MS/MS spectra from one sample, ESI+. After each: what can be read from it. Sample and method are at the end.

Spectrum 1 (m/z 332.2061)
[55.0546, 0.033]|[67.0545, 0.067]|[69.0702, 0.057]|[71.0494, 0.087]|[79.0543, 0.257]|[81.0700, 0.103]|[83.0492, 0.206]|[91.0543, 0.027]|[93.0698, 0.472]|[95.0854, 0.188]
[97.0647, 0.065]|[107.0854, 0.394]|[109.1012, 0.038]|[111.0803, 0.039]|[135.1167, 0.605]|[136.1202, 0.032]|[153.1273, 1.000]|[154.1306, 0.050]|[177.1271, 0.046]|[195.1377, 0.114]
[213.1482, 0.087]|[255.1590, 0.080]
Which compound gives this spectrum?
C16H30NO6+; most likely C16H26O6 as [M+NH4]+. No structure assigned. Estimated probability 0.97. RT 320 s.
Fragment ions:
  255.1590 C14H23O4+ loss of C2H7NO2
  213.1482 C12H21O3+ loss of C4H9NO3
  195.1377 C12H19O2+ loss of C4H11NO4
  177.1271 C12H17O+ loss of C4H13NO5
  153.1273 C10H17O+ loss of C6H13NO5
  135.1167 C10H15+ loss of C6H15NO6
  107.0854 C8H11+
  97.0647 C6H9O+
  95.0854 C7H11+
  93.0698 C7H9+
  83.0492 C5H7O+
  81.0700 C6H9+
  79.0543 C6H7+
  71.0494 C4H7O+
  69.0702 C5H9+
  67.0545 C5H7+

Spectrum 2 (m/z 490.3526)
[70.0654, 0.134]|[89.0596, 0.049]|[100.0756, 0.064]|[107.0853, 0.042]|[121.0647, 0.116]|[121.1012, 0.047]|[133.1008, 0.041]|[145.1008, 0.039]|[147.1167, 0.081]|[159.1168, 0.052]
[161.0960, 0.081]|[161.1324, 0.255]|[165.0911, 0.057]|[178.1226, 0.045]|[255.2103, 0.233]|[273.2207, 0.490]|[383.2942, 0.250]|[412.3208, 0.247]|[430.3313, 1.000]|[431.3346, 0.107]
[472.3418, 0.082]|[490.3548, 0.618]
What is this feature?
Ion formula C29H48NO5+; adduct and structure open. Class: Steroids and steroid derivatives. Estimated probability 1.00. RT 293 s.
Fragment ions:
  490.3548 C29H48NO5+ precursor
  472.3418 C29H46NO4+ loss of H2O
  430.3313 C27H44NO3+ loss of C2H4O2
  412.3208 C27H42NO2+ loss of C2H6O3
  383.2942 C26H39O2+ loss of C3H9NO3
  273.2207 C19H29O+
  255.2103 C19H27+
  178.1226 C11H16NO+
  165.0911 C10H13O2+
  161.1324 C12H17+
  161.0960 C11H13O+
  159.1168 C12H15+
  147.1167 C11H15+
  121.1012 C9H13+
  121.0647 C8H9O+
  107.0853 C8H11+
  100.0756 C5H10NO+
  70.0654 C4H8N+

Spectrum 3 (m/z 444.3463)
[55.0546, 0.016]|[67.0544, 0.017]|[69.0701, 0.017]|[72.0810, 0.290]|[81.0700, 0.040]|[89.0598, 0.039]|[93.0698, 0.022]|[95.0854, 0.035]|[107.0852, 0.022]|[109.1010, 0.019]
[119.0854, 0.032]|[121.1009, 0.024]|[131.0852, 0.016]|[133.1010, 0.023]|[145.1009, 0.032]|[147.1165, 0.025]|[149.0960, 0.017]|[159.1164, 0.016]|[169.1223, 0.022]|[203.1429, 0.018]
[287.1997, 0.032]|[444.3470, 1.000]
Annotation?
Ion formula C28H46NO3+; adduct and structure open. Estimated probability 0.97. RT 300 s.
Fragment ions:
  444.3470 C28H46NO3+ precursor
  287.1997 C19H27O2+ loss of C9H19NO
  203.1429 C14H19O+
  169.1223 C10H17O2+
  159.1164 C12H15+
  149.0960 C10H13O+
  147.1165 C11H15+
  145.1009 C11H13+
  131.0852 C10H11+
  121.1009 C9H13+
  119.0854 C9H11+
  109.1010 C8H13+
  107.0852 C8H11+
  95.0854 C7H11+
  93.0698 C7H9+
  81.0700 C6H9+
  72.0810 C4H10N+
  69.0701 C5H9+
  67.0544 C5H7+
  55.0546 C4H7+

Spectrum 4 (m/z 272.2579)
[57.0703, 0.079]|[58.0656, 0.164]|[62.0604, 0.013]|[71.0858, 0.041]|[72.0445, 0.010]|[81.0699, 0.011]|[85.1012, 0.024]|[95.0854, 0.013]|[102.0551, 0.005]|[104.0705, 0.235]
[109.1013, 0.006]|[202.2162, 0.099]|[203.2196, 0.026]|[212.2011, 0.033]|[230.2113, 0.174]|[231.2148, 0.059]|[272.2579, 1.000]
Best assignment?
Ion formula C16H34NO2+; adduct and structure open. Estimated probability 0.99. RT 324 s.
Fragment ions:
  272.2579 C16H34NO2+ precursor
  230.2113 C13H28NO2+ loss of C3H6
  212.2011 C13H26NO+ loss of C3H8O
  202.2162 C12H28NO+ loss of C4H6O
  104.0705 C4H10NO2+ loss of C12H24
  95.0854 C7H11+ loss of C9H23NO2
  85.1012 C6H13+ loss of C10H21NO2
  81.0699 C6H9+ loss of C10H25NO2
  72.0445 C3H6NO+
  71.0858 C5H11+
  62.0604 C2H8NO+
  58.0656 C3H8N+
  57.0703 C4H9+
Structure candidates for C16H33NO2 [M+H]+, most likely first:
  0.14 2-(Dodecyldimethylammonio)acetate, CCCCCCCCCCCC[N+](C)(C)CC(=O)[O-]
  0.86 other

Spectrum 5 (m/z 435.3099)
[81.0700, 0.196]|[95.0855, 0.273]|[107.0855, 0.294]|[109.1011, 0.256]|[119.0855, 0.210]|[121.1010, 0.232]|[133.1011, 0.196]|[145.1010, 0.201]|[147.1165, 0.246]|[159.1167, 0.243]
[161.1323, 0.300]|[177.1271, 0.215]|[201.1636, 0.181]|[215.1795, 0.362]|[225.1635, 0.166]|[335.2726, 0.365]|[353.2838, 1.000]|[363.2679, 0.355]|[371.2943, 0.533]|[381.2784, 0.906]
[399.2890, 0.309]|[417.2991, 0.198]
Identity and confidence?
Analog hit: 12-Ketolithocholic acid | CC(CCC(=O)O)C1CCC2C3CCC4CC(O)CCC4(C)C3CC(=O)C12C | [M+H]+ | delta +44.0262 | +C2H4O. That gives C26H42O5 ([M+H]+). The formula is firmer than the structure. RT 301 s.
Fragment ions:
  417.2991 C26H41O4+ loss of H2O
  399.2890 C26H39O3+ loss of 2 H2O
  381.2784 C26H37O2+ loss of 3 H2O
  371.2943 C25H39O2+ loss of CH2O2 + H2O
  363.2679 C26H35O+ loss of H8O4
  353.2838 C25H37O+ loss of CH6O4
  225.1635 C17H21+
  215.1795 C16H23+
  201.1636 C15H21+
  177.1271 C12H17O+
  161.1323 C12H17+
  159.1167 C12H15+
  147.1165 C11H15+
  145.1010 C11H13+
  121.1010 C9H13+
  119.0855 C9H11+
  109.1011 C8H13+
  107.0855 C8H11+
  95.0855 C7H11+
  81.0700 C6H9+

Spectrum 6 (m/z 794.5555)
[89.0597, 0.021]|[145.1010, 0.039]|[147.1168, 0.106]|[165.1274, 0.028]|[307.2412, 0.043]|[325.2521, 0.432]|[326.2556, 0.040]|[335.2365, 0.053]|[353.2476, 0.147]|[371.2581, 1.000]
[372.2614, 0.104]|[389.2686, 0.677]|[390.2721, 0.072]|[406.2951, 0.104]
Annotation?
C48H76NO8+; most likely C24H36O4 as [2M+NH4]+. No structure assigned. Class: Steroids and steroid derivatives. This ion alone may not settle the call. Estimated probability 0.92. RT 325 s.
Fragment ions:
  406.2951 C24H40NO4+
  389.2686 C24H37O4+
  371.2581 C24H35O3+
  353.2476 C24H33O2+
  335.2365 C24H31O+
  325.2521 C23H33O+
  307.2412 C23H31+
  147.1168 C11H15+

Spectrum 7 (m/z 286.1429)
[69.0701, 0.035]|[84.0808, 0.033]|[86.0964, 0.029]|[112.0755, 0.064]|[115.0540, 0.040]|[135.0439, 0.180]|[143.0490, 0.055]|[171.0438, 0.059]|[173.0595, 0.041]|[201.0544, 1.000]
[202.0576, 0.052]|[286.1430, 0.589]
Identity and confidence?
[M+H]+ of Piperine (C17H19NO3); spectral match. O=C(C=CC=Cc1ccc2c(c1)OCO2)N1CCCCC1. (Alkaloids and derivatives). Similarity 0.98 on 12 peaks. RT 315 s.
Fragment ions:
  286.1430 C17H20NO3+ precursor
  201.0544 C12H9O3+ from *C(=O)C=CC=Cc1ccc2c(c1)OCO2
  173.0595 C11H9O2+ from *C=CC=Cc1ccc2c(c1)OCO2
  171.0438 C11H7O2+ loss of C6H13NO
  143.0490 C10H7O+ loss of C7H13NO2
  135.0439 C8H7O2+ loss of C9H13NO
  115.0540 C9H7+ loss of C8H13NO3
  112.0755 C6H10NO+ from *C(=O)N1CCCCC1
  86.0964 C5H12N+ from *N1CCCCC1
  84.0808 C5H10N+ tetrahydropyridinium (piperidine type)
  69.0701 C5H9+

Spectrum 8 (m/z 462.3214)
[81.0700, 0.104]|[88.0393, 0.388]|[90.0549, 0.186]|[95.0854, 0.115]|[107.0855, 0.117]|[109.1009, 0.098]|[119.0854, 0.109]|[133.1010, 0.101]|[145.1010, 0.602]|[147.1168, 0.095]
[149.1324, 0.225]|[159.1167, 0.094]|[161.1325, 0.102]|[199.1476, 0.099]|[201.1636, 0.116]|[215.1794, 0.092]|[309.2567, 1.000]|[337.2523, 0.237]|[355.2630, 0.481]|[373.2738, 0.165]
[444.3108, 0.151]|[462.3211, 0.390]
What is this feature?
Ion formula C27H44NO5+; adduct and structure open. Class: Steroids and steroid derivatives. Estimated probability 1.00. RT 294 s.
Fragment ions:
  462.3211 C27H44NO5+ precursor
  444.3108 C27H42NO4+ loss of H2O
  373.2738 C24H37O3+ loss of C3H7NO2
  355.2630 C24H35O2+ loss of C3H9NO3
  337.2523 C24H33O+ loss of C3H11NO4
  309.2567 C23H33+ loss of C4H11NO5
  215.1794 C16H23+
  201.1636 C15H21+
  199.1476 C15H19+
  161.1325 C12H17+
  159.1167 C12H15+
  149.1324 C11H17+
  147.1168 C11H15+
  145.1010 C11H13+
  119.0854 C9H11+
  109.1009 C8H13+
  107.0855 C8H11+
  95.0854 C7H11+
  90.0549 C3H8NO2+
  88.0393 C3H6NO2+
  81.0700 C6H9+

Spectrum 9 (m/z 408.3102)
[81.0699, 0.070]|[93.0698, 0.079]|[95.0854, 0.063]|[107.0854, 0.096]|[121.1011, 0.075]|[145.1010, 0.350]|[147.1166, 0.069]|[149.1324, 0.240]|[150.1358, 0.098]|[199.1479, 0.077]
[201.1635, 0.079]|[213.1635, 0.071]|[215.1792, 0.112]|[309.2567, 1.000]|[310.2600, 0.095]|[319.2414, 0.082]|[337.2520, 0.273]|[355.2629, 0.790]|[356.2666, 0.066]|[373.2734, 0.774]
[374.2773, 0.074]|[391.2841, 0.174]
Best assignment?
Formula C24H38O4, ion [M+NH4]+. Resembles 12-Ketolithocholic acid (CC(CCC(=O)O)C1CCC2C3CCC4CC(O)CCC4(C)C3CC(=O)C12C) but not peak for peak; possibly an isomer. Compound class: Steroids and steroid derivatives. RT 322 s.
Fragment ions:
  391.2841 C24H39O4+ loss of NH3
  373.2734 C24H37O3+ loss of H2O + NH3
  355.2629 C24H35O2+ loss of 2 H2O + NH3
  337.2520 C24H33O+ loss of H9NO3
  309.2567 C23H33+ loss of CH9NO4
  215.1792 C16H23+ loss of C8H19NO4
  213.1635 C16H21+ loss of C8H21NO4
  201.1635 C15H21+
  199.1479 C15H19+
  149.1324 C11H17+
  147.1166 C11H15+
  145.1010 C11H13+
  121.1011 C9H13+
  107.0854 C8H11+
  95.0854 C7H11+
  93.0698 C7H9+
  81.0699 C6H9+

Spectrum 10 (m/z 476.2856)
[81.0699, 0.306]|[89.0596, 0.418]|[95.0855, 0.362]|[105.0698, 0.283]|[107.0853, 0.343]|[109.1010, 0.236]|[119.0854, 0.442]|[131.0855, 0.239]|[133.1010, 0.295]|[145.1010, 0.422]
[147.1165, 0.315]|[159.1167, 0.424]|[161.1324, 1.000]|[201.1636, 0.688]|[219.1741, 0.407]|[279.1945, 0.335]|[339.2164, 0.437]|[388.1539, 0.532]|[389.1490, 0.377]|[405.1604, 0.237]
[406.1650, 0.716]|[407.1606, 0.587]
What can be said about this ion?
C23H42NO9+; most likely C23H38O9 as [M+NH4]+. No structure assigned. Estimated probability 0.91. RT 325 s.
Fragment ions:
  339.2164 C19H31O5+ loss of C4H11NO4
  279.1945 C17H27O3+ loss of C6H15NO6
  219.1741 C15H23O+
  201.1636 C15H21+
  161.1324 C12H17+
  159.1167 C12H15+
  147.1165 C11H15+
  145.1010 C11H13+
  131.0855 C10H11+
  119.0854 C9H11+
  109.1010 C8H13+
  107.0853 C8H11+
  105.0698 C8H9+
  95.0855 C7H11+
  89.0596 C4H9O2+
  81.0699 C6H9+

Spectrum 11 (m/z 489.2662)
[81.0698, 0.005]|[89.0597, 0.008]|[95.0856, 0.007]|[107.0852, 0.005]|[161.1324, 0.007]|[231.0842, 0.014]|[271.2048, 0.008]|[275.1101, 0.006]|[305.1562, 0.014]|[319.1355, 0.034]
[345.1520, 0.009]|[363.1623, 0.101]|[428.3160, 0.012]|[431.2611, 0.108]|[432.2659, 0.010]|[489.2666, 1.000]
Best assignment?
C22H42NaO10+; most likely C22H42O10 as [M+Na]+. No structure assigned. Class: Carboxylic acids and derivatives. Estimated probability 0.98. RT 311 s.
Fragment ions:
  489.2666 C22H42NaO10+ precursor
  431.2611 C20H40NaO8+ loss of C2H2O2
  363.1623 C14H28NaO9+ loss of C8H14O
  345.1520 C14H26NaO8+ loss of C8H16O2
  319.1355 C12H24NaO8+ loss of C10H18O2
  305.1562 C12H26NaO7+ loss of C10H16O3
  275.1101 C10H20NaO7+
  271.2048 C19H27O+
  231.0842 C8H16NaO6+
  161.1324 C12H17+
  107.0852 C8H11+
  95.0856 C7H11+
  89.0597 C4H9O2+
  81.0698 C6H9+
Structure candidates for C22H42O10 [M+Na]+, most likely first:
  0.43 CCCCCCCC(=O)OCCOCCOCCOCCOCCOCCOCC(=O)O
  0.28 CCCCC(CC)C(=O)OCCOCCOCCOCCOCCOCCOCC(=O)O
  0.29 other

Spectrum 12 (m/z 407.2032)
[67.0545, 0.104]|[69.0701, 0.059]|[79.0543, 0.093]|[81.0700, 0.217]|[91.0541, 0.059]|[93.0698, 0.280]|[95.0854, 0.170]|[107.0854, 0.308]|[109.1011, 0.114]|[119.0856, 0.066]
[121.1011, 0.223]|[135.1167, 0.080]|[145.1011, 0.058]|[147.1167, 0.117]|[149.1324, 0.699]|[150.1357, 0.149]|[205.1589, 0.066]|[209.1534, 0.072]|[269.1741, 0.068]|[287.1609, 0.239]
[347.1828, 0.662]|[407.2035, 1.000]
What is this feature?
C20H32NaO7+; most likely C20H32O7 as [M+Na]+. No structure assigned. Estimated probability 0.99. RT 315 s.
Fragment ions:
  407.2035 C20H32NaO7+ precursor
  347.1828 C18H28NaO5+ loss of C2H4O2
  287.1609 C16H24NaO3+ loss of C4H8O4
  269.1741 C15H25O4+ loss of C5H7NaO3
  209.1534 C13H21O2+ loss of C7H11NaO5
  205.1589 C14H21O+
  149.1324 C11H17+
  147.1167 C11H15+
  145.1011 C11H13+
  135.1167 C10H15+
  121.1011 C9H13+
  119.0856 C9H11+
  109.1011 C8H13+
  107.0854 C8H11+
  95.0854 C7H11+
  93.0698 C7H9+
  91.0541 C7H7+
  81.0700 C6H9+
  79.0543 C6H7+
  69.0701 C5H9+
  67.0545 C5H7+

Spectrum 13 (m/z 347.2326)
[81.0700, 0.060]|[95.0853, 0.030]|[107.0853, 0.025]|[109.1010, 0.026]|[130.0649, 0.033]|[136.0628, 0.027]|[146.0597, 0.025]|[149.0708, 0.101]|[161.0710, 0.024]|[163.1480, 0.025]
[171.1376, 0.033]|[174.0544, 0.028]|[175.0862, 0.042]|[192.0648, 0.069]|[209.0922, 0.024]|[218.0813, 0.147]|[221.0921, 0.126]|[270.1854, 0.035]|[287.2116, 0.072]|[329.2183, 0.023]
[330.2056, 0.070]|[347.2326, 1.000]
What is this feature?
C20H31N2O3+; most likely C20H30N2O3 as [M+H]+. No structure assigned. Estimated probability 0.85. RT 313 s.
Fragment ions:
  347.2326 C20H31N2O3+ precursor
  330.2056 C20H28NO3+ loss of NH3
  287.2116 C18H27N2O+ loss of C2H4O2
  270.1854 C18H24NO+ loss of C2H7NO2
  221.0921 C11H13N2O3+ loss of C9H18
  218.0813 C12H12NO3+ loss of C8H19N
  209.0922 C10H13N2O3+ loss of C10H18
  192.0648 C10H10NO3+ loss of C10H21N
  175.0862 C10H11N2O+ loss of C10H20O2
  174.0544 C10H8NO2+ loss of C10H23NO
  171.1376 C10H19O2+ loss of C10H12N2O
  163.1480 C12H19+ loss of C8H12N2O3
  161.0710 C9H9N2O+ loss of C11H22O2
  149.0708 C8H9N2O+ loss of C12H22O2
  146.0597 C9H8NO+
  136.0628 C7H8N2O+•
  130.0649 C9H8N+
  109.1010 C8H13+
  107.0853 C8H11+
  95.0853 C7H11+
  81.0700 C6H9+

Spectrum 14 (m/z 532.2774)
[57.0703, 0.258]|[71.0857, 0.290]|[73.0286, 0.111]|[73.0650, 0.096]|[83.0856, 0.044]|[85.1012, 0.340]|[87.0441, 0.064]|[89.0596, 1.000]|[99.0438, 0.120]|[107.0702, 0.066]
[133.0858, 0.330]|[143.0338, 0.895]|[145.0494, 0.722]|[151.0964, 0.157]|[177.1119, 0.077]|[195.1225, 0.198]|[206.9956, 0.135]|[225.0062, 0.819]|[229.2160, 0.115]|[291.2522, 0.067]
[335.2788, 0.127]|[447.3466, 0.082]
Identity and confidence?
C22H46NO11S+; most likely C22H42O11S as [M+NH4]+. No structure assigned. Class: Fatty Acyls. Estimated probability 0.95. RT 309 s.
Fragment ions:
  335.2788 C18H39O5+ loss of C4H7NO6S
  291.2522 C16H35O4+
  229.2160 C14H29O2+
  225.0062 C6H9O7S+
  206.9956 C6H7O6S+
  195.1225 C8H19O5+
  177.1119 C8H17O4+
  151.0964 C6H15O4+
  145.0494 C6H9O4+
  143.0338 C6H7O4+
  107.0702 C4H11O3+
  99.0438 C5H7O2+
  89.0596 C4H9O2+
  87.0441 C4H7O2+
  85.1012 C6H13+
  83.0856 C6H11+
  73.0650 C4H9O+
  73.0286 C3H5O2+
  71.0857 C5H11+
  57.0703 C4H9+

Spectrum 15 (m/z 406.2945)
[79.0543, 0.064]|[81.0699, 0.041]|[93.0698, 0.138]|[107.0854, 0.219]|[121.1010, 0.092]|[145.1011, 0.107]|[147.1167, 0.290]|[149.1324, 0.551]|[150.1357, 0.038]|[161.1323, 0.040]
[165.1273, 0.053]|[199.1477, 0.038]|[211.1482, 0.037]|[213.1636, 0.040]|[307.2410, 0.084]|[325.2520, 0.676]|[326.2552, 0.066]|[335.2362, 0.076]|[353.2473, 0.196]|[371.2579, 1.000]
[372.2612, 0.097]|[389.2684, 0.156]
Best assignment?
Ion formula C24H40NO4+; adduct and structure open. Class: Steroids and steroid derivatives. Estimated probability 1.00. RT 325 s.
Fragment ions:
  389.2684 C24H37O4+ loss of NH3
  371.2579 C24H35O3+ loss of H2O + NH3
  353.2473 C24H33O2+ loss of 2 H2O + NH3
  335.2362 C24H31O+ loss of H9NO3
  325.2520 C23H33O+ loss of CH7NO3
  307.2410 C23H31+ loss of CH9NO4
  165.1273 C11H17O+
  161.1323 C12H17+
  149.1324 C11H17+
  147.1167 C11H15+
  145.1011 C11H13+
  121.1010 C9H13+
  107.0854 C8H11+
  93.0698 C7H9+
  81.0699 C6H9+
  79.0543 C6H7+

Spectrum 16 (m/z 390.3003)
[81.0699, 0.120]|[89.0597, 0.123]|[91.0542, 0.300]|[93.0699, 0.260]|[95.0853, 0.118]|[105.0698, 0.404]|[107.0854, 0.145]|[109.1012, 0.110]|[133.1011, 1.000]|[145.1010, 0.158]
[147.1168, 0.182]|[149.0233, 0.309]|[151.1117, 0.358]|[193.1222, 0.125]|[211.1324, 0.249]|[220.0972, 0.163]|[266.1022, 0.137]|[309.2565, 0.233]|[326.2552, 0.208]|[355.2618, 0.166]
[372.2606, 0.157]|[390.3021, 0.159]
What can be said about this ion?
Ion formula C24H40NO3+; adduct and structure open. Estimated probability 0.99. RT 292 s.
Fragment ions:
  390.3021 C24H40NO3+ precursor
  355.2618 C24H35O2+ loss of H2O + NH3
  309.2565 C23H33+ loss of CH7NO3
  220.0972 C12H14NO3+ loss of C12H26
  211.1324 C12H19O3+ loss of C12H21N
  193.1222 C12H17O2+ loss of C12H23NO
  151.1117 C10H15O+
  149.0233 C8H5O3+
  147.1168 C11H15+
  145.1010 C11H13+
  109.1012 C8H13+
  107.0854 C8H11+
  105.0698 C8H9+
  95.0853 C7H11+
  93.0699 C7H9+
  91.0542 C7H7+
  81.0699 C6H9+

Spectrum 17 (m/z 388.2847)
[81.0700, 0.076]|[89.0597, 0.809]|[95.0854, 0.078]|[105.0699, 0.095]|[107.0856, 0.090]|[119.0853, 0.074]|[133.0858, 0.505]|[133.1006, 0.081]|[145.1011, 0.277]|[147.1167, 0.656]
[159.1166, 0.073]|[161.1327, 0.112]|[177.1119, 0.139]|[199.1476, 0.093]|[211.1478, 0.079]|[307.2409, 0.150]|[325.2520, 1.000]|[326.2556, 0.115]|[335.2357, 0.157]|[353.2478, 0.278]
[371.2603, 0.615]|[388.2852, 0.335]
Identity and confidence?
Ion formula C24H38NO3+; adduct and structure open. Class: Steroids and steroid derivatives. Estimated probability 1.00. RT 293 s.
Fragment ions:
  388.2852 C24H38NO3+ precursor
  353.2478 C24H33O2+ loss of H2O + NH3
  335.2357 C24H31O+ loss of 2 H2O + NH3
  325.2520 C23H33O+ loss of CH5NO2
  307.2409 C23H31+ loss of CH7NO3
  211.1478 C16H19+ loss of C8H19NO3
  199.1476 C15H19+ loss of C9H19NO3
  161.1327 C12H17+
  159.1166 C12H15+
  147.1167 C11H15+
  145.1011 C11H13+
  119.0853 C9H11+
  107.0856 C8H11+
  105.0699 C8H9+
  95.0854 C7H11+
  81.0700 C6H9+

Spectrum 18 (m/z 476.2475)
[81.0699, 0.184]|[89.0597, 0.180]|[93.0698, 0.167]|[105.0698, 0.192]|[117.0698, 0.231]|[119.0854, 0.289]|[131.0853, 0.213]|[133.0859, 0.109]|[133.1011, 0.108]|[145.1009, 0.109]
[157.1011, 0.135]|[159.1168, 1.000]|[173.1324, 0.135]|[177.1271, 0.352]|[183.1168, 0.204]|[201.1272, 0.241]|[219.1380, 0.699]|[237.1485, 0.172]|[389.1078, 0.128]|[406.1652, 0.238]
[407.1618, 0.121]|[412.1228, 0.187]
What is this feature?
C22H38NO10+; most likely C22H34O10 as [M+NH4]+. No structure assigned. Estimated probability 0.95. RT 313 s.
Fragment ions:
  237.1485 C14H21O3+
  219.1380 C14H19O2+
  201.1272 C14H17O+
  183.1168 C14H15+
  177.1271 C12H17O+
  173.1324 C13H17+
  159.1168 C12H15+
  157.1011 C12H13+
  145.1009 C11H13+
  131.0853 C10H11+
  119.0854 C9H11+
  117.0698 C9H9+
  105.0698 C8H9+
  93.0698 C7H9+
  89.0597 C4H9O2+
  81.0699 C6H9+

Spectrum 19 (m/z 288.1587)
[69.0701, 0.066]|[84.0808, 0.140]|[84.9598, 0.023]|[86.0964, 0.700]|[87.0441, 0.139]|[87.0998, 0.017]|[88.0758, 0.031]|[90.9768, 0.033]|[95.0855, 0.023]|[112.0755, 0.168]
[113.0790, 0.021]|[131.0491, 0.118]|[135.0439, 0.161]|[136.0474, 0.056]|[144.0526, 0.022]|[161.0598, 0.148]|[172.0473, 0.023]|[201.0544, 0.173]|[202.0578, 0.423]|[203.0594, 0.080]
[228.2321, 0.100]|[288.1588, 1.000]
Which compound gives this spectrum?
C17H22NO3+; most likely C17H21NO3 as [M+H]+. No structure assigned. Class: Benzodioxoles. Estimated probability 0.96. RT 314 s.
Fragment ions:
  288.1588 C17H22NO3+ precursor
  201.0544 C12H9O3+ loss of C5H13N
  161.0598 C10H9O2+ loss of C7H13NO
  135.0439 C8H7O2+ loss of C9H15NO
  131.0491 C9H7O+ loss of C8H15NO2
  112.0755 C6H10NO+ loss of C11H12O2
  88.0758 C4H10NO+
  87.0441 C4H7O2+
  86.0964 C5H12N+
  84.0808 C5H10N+
  69.0701 C5H9+
Structure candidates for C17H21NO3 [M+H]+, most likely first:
  0.16 5-(1,3-benzodioxol-5-yl)-1-piperidin-1-ylpent-4-en-1-one, O=C(CCC=Cc1ccc2c(c1)OCO2)N1CCCCC1 (in silico)
  0.84 other

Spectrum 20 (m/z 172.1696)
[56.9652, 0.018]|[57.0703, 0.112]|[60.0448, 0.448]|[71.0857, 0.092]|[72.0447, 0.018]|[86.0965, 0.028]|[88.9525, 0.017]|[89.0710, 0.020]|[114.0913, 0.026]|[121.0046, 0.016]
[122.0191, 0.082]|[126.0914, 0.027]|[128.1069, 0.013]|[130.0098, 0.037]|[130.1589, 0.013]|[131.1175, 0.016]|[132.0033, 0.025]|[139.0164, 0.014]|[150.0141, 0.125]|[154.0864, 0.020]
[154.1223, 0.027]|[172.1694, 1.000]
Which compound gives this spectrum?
C10H22NO+; most likely C10H21NO as [M+H]+. No structure assigned. Class: Carboxylic acids and derivatives. Estimated probability 0.97. RT 290 s.
Fragment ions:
  172.1694 C10H22NO+ precursor
  114.0913 C6H12NO+ loss of C4H10
  86.0965 C5H12N+ loss of C5H10O
  71.0857 C5H11+ loss of C5H11NO
  60.0448 C2H6NO+ loss of C8H16
  57.0703 C4H9+ loss of C6H13NO
Structure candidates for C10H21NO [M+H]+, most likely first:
  0.18 N-octylacetamide, CCCCCCCCNC(C)=O
  0.04 N-(6-methylheptyl)acetamide, CC(=O)NCCCCCC(C)C
  0.03 CCC(C)CCCCNC(C)=O (in silico)
  0.75 other

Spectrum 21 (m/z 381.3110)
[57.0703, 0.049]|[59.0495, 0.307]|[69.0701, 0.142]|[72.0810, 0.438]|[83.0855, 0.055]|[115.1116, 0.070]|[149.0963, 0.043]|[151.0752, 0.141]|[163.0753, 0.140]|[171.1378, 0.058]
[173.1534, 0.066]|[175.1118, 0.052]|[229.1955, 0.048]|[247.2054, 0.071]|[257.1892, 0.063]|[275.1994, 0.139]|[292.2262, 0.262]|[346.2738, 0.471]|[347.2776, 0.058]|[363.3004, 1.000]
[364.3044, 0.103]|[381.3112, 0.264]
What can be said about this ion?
Tentative composition C22H41N2O3+. Estimated probability 0.56. RT 324 s.
Fragment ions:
  381.3112 C22H41N2O3+ precursor
  363.3004 C22H39N2O2+ loss of H2O
  346.2738 C22H36NO2+ loss of H2O + NH3
  292.2262 C18H30NO2+ loss of C4H11NO
  247.2054 C17H27O+ loss of C5H14N2O2
  175.1118 C12H15O+
  173.1534 C10H21O2+
  171.1378 C10H19O2+
  163.0753 C10H11O2+
  151.0752 C9H11O2+
  149.0963 C10H13O+
  115.1116 C7H15O+
  83.0855 C6H11+
  72.0810 C4H10N+
  69.0701 C5H9+
  59.0495 C3H7O+
  57.0703 C4H9+

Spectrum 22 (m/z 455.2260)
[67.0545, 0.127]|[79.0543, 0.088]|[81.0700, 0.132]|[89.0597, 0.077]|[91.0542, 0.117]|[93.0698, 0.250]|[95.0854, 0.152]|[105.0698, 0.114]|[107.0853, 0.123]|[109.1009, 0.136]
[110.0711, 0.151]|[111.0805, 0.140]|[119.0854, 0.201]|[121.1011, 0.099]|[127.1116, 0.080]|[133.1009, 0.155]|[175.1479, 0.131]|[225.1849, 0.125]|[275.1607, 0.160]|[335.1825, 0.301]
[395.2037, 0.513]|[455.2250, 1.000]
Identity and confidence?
C21H36NaO9+; most likely C21H36O9 as [M+Na]+. No structure assigned. Class: Carboxylic acids and derivatives. Estimated probability 0.96. RT 291 s.
Fragment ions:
  455.2250 C21H36NaO9+ precursor
  395.2037 C19H32NaO7+ loss of C2H4O2
  335.1825 C17H28NaO5+ loss of C4H8O4
  275.1607 C15H24NaO3+ loss of C6H12O6
  225.1849 C14H25O2+
  175.1479 C13H19+
  127.1116 C8H15O+
  121.1011 C9H13+
  119.0854 C9H11+
  111.0805 C7H11O+
  109.1009 C8H13+
  107.0853 C8H11+
  105.0698 C8H9+
  95.0854 C7H11+
  93.0698 C7H9+
  91.0542 C7H7+
  89.0597 C4H9O2+
  81.0700 C6H9+
  79.0543 C6H7+
  67.0545 C5H7+

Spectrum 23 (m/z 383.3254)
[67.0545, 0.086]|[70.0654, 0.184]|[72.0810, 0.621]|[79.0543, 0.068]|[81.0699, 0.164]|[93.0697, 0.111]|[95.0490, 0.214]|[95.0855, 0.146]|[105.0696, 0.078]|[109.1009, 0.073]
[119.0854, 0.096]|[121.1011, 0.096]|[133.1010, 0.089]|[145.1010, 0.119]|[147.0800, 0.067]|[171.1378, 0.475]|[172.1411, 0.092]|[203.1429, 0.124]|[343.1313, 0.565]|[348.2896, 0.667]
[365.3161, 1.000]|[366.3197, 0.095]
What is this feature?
C22H43N2O3+; most likely C22H42N2O3 as [M+H]+. No structure assigned. Estimated probability 0.93. RT 308 s.
Fragment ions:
  365.3161 C22H41N2O2+ loss of H2O
  348.2896 C22H38NO2+ loss of H2O + NH3
  203.1429 C14H19O+ loss of C8H24N2O2
  171.1378 C10H19O2+
  147.0800 C10H11O+
  145.1010 C11H13+
  121.1011 C9H13+
  119.0854 C9H11+
  109.1009 C8H13+
  105.0696 C8H9+
  95.0855 C7H11+
  95.0490 C6H7O+
  93.0697 C7H9+
  81.0699 C6H9+
  79.0543 C6H7+
  72.0810 C4H10N+
  70.0654 C4H8N+
  67.0545 C5H7+

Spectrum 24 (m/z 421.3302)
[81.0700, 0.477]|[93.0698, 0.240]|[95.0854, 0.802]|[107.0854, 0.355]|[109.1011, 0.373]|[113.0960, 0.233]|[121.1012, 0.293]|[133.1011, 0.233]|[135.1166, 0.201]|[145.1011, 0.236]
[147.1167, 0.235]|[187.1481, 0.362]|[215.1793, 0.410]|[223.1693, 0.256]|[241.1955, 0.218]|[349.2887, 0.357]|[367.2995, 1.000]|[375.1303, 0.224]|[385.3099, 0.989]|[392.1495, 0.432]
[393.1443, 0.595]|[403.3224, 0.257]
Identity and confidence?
Ion formula C26H45O4+; adduct and structure open. Class: Steroids and steroid derivatives. Estimated probability 1.00. RT 310 s.
Fragment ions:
  385.3099 C26H41O2+ loss of 2 H2O
  367.2995 C26H39O+ loss of 3 H2O
  349.2887 C26H37+ loss of H8O4
  223.1693 C14H23O2+ loss of C12H22O2
  215.1793 C16H23+
  187.1481 C14H19+
  147.1167 C11H15+
  145.1011 C11H13+
  135.1166 C10H15+
  121.1012 C9H13+
  113.0960 C7H13O+
  109.1011 C8H13+
  107.0854 C8H11+
  95.0854 C7H11+
  93.0698 C7H9+
  81.0700 C6H9+

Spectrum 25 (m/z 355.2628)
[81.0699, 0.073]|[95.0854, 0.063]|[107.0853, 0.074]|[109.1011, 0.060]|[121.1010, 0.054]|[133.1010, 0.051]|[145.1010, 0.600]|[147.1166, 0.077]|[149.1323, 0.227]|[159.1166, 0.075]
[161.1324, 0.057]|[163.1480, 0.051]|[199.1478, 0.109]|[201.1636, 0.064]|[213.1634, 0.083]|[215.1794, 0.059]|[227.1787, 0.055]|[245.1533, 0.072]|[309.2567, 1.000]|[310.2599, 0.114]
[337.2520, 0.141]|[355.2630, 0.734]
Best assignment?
Ion formula C24H35O2+; adduct and structure open. Class: Steroids and steroid derivatives. Estimated probability 1.00. RT 322 s.
Fragment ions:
  355.2630 C24H35O2+ precursor
  337.2520 C24H33O+ loss of H2O
  309.2567 C23H33+ loss of CH2O2
  245.1533 C16H21O2+ loss of C8H14
  227.1787 C17H23+ loss of C7H12O2
  215.1794 C16H23+ loss of C8H12O2
  213.1634 C16H21+ loss of C8H14O2
  201.1636 C15H21+ loss of C9H14O2
  199.1478 C15H19+ loss of C9H16O2
  163.1480 C12H19+ loss of C12H16O2
  161.1324 C12H17+ loss of C12H18O2
  159.1166 C12H15+ loss of C12H20O2
  149.1323 C11H17+
  147.1166 C11H15+
  145.1010 C11H13+
  121.1010 C9H13+
  109.1011 C8H13+
  107.0853 C8H11+
  95.0854 C7H11+
  81.0699 C6H9+

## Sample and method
Source: Homo sapiens
Acquired on: Q Exactive
Study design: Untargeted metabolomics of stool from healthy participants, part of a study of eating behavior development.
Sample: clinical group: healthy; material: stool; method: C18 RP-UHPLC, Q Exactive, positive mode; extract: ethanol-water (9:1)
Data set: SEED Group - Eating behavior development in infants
Tags: Metabolomics
